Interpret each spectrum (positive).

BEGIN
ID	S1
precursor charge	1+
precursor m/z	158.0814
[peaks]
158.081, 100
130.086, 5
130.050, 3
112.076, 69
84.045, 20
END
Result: C7H12NO3+; most likely C7H11NO3 as [M+H]+. No structure assigned. (p = 0.92).
Candidates for C7H13NO4 [M+H-H2O]+, with the chance of each: 2-aminoheptanedioic acid, NC(CCCCC(=O)O)C(=O)O: 10%; other: 90%
Peaks: m/z 158.081 precursor; m/z 130.086 C6H12NO2+ (loss of CO); m/z 112.076 C6H10NO+ (loss of CH2O2); m/z 84.045 C4H6NO+ (loss of C3H6O2)

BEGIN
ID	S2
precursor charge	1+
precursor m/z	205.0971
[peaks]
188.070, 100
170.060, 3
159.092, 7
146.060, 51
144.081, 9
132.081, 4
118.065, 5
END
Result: [M+H]+, C11H12N2O2, NC(Cc1c[nH]c2ccccc12)C(=O)O, Tryptophan [level 2] Ambiguous: O=C(O)CNCc1c[nH]c2ccccc12 fits too. (Organoheterocyclic compounds / Indoles and derivatives). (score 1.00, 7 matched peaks).
Peaks: m/z 188.070 C11H10NO2+ (loss of NH3); m/z 170.060 C11H8NO+ (loss of H2O + NH3); m/z 159.092 C10H11N2+ (loss of CH2O2); m/z 146.060 C9H8NO+ (loss of C2H5NO); m/z 144.081 C10H10N+ (loss of CH3NO2); m/z 132.081 C9H10N+ (loss of C2H3NO2); m/z 118.065 C8H8N+ (loss of C3H5NO2)

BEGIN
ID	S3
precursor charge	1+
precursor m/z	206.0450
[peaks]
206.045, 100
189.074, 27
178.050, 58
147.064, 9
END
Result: C10H8NO4+; most likely C10H7NO4 as [M+H]+. No structure assigned. Class: Quinolines and derivatives. (p = 0.97).
Candidates for C10H7NO4 [M+H]+, with the chance of each: xanthurenic acid, O=C(O)c1cc(O)c2cccc(O)c2n1: 30%; 6-hydroxykynurenic acid, O=C(O)c1cc(=O)c2cc(O)ccc2[nH]1: 4%; (8-hydroxy-4-oxo-1H-quinolin-2-yl) formate, O=COc1cc(=O)c2cccc(O)c2[nH]1: 4%; other: 62%
Peaks: m/z 206.045 precursor; m/z 178.050 C9H8NO3+ (loss of CO)

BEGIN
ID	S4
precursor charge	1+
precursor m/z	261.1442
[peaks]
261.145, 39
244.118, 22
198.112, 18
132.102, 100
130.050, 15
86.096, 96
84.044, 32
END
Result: [M+H]+ of gamma-Glutamylleucine (C11H20N2O5); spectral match. C(CC(C)C)(NC(=O)CCC(N)C(=O)O)C(=O)O No standard was run, so an isomer is possible. Compound class: Organic acids and derivatives > Carboxylic acids and derivatives. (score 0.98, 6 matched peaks).
Peaks: m/z 261.145 precursor; m/z 244.118 C11H18NO5+ (loss of NH3); m/z 198.112 C10H16NO3+ (loss of CH5NO2); m/z 132.102 C6H14NO2+ (loss of C5H7NO3); m/z 130.050 C5H8NO3+ (loss of C6H13NO2); m/z 86.096 C5H12N+ (loss of C6H9NO5); m/z 84.044 C4H6NO+ (loss of C7H15NO4)

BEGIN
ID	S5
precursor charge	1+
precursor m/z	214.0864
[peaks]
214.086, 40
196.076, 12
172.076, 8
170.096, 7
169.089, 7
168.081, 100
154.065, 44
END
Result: Ion formula C13H12NO2+; adduct and structure open. (p = 1.00).
Peaks: m/z 214.086 precursor; m/z 196.076 C13H10NO+ (loss of H2O); m/z 172.076 C11H10NO+ (loss of C2H2O); m/z 170.096 C12H12N+ (loss of CO2); m/z 168.081 C12H10N+ (loss of CH2O2); m/z 154.065 C11H8N+ (loss of C2H4O2)

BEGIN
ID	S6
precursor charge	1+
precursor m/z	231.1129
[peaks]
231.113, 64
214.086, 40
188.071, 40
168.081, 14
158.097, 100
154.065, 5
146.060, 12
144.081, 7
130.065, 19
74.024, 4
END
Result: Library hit: Tetrahydroharman-3-carboxylic acid; C13H14N2O2; [M+H]+; CC1NC(C(=O)O)Cc2c1[nH]c1ccccc21. (Alkaloids and derivatives / Harmala alkaloids). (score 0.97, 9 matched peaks).
Peaks: m/z 231.113 precursor; m/z 214.086 C13H12NO2+ (loss of NH3); m/z 188.071 C11H10NO2+ (loss of C2H5N); m/z 168.081 C12H10N+ (loss of CH5NO2); m/z 158.097 C11H12N+ (loss of C2H3NO2); m/z 154.065 C11H8N+ (loss of C2H7NO2); m/z 146.060 C9H8NO+ (loss of C4H7NO); m/z 144.081 C10H10N+ (loss of C3H5NO2); m/z 130.065 C9H8N+ indolylmethyl (quinolinium); m/z 74.024 C2H4NO2+ (loss of C11H11N)

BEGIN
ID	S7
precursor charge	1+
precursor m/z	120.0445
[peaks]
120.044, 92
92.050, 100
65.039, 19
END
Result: 2-Aminobenzoic acid, Nc1ccccc1C(=O)O; C7H7NO2, [M+H-H2O]+. No standard was run. (p = 0.94).
Candidates for C7H7NO2 [M+H-H2O]+, with the chance of each: 2-Aminobenzoic acid, Nc1ccccc1C(=O)O: 94%; other: 6%
Peaks: m/z 120.044 precursor; m/z 92.050 C6H6N+ (loss of CO); m/z 65.039 C5H5+ (loss of C2HNO)

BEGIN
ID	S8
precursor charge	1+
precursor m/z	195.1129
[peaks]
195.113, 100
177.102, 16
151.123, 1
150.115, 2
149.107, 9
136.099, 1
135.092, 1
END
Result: C10H15N2O2+; most likely C10H14N2O2 as [M+H]+. No structure assigned. (p = 0.93).
Candidates for C10H14N2O2 [M+H]+, with the chance of each: Cc1nc(C)c(CCC(=O)O)nc1C (in silico): 14%; other: 86%
Peaks: m/z 195.113 precursor; m/z 177.102 C10H13N2O+ (loss of H2O); m/z 151.123 C9H15N2+ (loss of CO2); m/z 150.115 C9H14N2+•; m/z 149.107 C9H13N2+ (loss of CH2O2); m/z 135.092 C8H11N2+ (loss of C2H4O2)

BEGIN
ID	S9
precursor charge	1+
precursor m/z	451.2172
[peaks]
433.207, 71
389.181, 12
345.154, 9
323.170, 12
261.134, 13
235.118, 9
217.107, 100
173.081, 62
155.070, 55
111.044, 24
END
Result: C20H35O11+; most likely C20H34O11 as [M+H]+. No structure assigned. Class: Carboxylic acids and derivatives. (p = 0.96).
Candidates for C20H34O11 [M+H]+, with the chance of each: O=C(O)CCCCC(=O)OCCOCCOC(=O)CCCCC(=O)OCCOCCO (in silico): 8%; O=C(CCCCC(=O)OCCOCCOC(=O)CCCCC(=O)OCCO)OCCO (in silico): 6%; other: 86%
Peaks: m/z 433.207 C20H33O10+ (loss of H2O); m/z 389.181 C18H29O9+ (loss of C2H6O2); m/z 345.154 C16H25O8+ (loss of C4H10O3); m/z 323.170 C14H27O8+ (loss of C6H8O3); m/z 261.134 C12H21O6+ (loss of C8H14O5); m/z 235.118 C10H19O6+; m/z 217.107 C10H17O5+; m/z 173.081 C8H13O4+; m/z 155.070 C8H11O3+; m/z 111.044 C6H7O2+

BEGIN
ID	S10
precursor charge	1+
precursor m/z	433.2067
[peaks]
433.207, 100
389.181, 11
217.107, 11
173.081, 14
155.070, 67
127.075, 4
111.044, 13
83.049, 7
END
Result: Ion formula C20H33O10+; adduct and structure open. Class: Carboxylic acids and derivatives. (p = 0.94).
Peaks: m/z 433.207 precursor; m/z 389.181 C18H29O9+ (loss of C2H4O); m/z 217.107 C10H17O5+; m/z 173.081 C8H13O4+; m/z 155.070 C8H11O3+; m/z 127.075 C7H11O2+; m/z 111.044 C6H7O2+; m/z 83.049 C5H7O+

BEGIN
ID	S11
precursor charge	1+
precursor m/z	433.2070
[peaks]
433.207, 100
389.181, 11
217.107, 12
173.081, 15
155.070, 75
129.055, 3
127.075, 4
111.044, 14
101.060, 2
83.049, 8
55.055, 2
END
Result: Ion formula C20H33O10+; adduct and structure open. Class: Carboxylic acids and derivatives. (p = 0.94).
Peaks: m/z 433.207 precursor; m/z 389.181 C18H29O9+ (loss of C2H4O); m/z 217.107 C10H17O5+; m/z 173.081 C8H13O4+; m/z 155.070 C8H11O3+; m/z 127.075 C7H11O2+; m/z 111.044 C6H7O2+; m/z 83.049 C5H7O+

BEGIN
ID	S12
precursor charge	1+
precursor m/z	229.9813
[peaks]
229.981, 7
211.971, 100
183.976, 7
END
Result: C8H9BrNO2+; most likely C8H8BrNO2 as [M+H]+. No structure assigned. Class: Benzene and substituted derivatives. (p = 1.00).
Candidates for C8H8BrNO2 [M+H]+, with the chance of each: 2-amino-3-bromo-5-methylbenzoic acid, Cc1cc(Br)c(N)c(C(=O)O)c1: 7%; 2-amino-5-bromo-3-methylbenzoic acid, Cc1cc(Br)cc(C(=O)O)c1N: 6%; other: 87%
Peaks: m/z 229.981 precursor; m/z 211.971 C8H7BrNO+ (loss of H2O); m/z 183.976 C7H7BrN+ (loss of CH2O2)
